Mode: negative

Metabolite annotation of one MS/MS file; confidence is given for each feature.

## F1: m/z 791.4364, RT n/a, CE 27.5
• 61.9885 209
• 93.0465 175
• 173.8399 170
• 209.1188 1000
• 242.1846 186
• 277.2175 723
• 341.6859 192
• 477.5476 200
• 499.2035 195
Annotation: No annotation.

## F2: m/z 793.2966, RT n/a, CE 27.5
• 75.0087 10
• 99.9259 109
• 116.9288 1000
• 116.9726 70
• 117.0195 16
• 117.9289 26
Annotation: Unassigned.

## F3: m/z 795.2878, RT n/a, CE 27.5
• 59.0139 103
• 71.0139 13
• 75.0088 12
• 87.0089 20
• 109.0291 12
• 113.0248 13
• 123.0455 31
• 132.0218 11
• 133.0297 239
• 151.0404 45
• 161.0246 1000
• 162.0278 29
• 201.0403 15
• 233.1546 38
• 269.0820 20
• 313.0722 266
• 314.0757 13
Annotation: No annotation.

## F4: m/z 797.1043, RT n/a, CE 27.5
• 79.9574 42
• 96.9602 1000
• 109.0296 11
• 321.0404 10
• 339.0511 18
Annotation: Not annotated.

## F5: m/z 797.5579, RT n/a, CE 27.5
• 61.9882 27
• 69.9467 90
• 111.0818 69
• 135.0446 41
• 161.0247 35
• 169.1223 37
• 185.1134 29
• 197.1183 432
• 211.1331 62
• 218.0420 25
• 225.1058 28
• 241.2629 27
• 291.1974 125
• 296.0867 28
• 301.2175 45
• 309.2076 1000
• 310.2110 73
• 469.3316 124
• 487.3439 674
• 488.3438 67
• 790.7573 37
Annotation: Unknown.

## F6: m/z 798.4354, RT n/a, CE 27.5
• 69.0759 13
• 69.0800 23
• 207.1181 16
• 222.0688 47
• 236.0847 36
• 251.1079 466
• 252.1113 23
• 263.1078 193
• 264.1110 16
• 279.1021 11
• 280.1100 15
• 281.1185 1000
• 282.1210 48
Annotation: No annotation.

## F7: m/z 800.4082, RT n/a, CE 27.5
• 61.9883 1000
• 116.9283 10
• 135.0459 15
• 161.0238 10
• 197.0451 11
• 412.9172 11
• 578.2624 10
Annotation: No annotation.

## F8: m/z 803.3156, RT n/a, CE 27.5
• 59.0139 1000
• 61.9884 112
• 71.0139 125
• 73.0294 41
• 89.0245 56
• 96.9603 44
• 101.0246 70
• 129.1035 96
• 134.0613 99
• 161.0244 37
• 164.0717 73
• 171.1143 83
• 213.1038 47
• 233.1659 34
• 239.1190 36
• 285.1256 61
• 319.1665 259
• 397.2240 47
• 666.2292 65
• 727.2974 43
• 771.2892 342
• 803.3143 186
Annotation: Composition C41H47N4O13-; not identified further. Likely class: Tetrapyrroles and derivatives. (p = 0.94).
Fragment ions: 803.3143 precursor | 771.2892 C40H43N4O12- loss of CH4O | 666.2292 C33H36N3O12- | 319.1665 C17H23N2O4- | 285.1256 C16H17N2O3- | 213.1038 C13H13N2O- | 171.1143 C8H15N2O2- | 164.0717 C9H10NO2- | 134.0613 C8H8NO- | 129.1035 C6H13N2O- | 101.0246 C4H5O3- | 89.0245 C3H5O3- | 73.0294 C3H5O2- | 71.0139 C3H3O2- | 59.0139 C2H3O2-
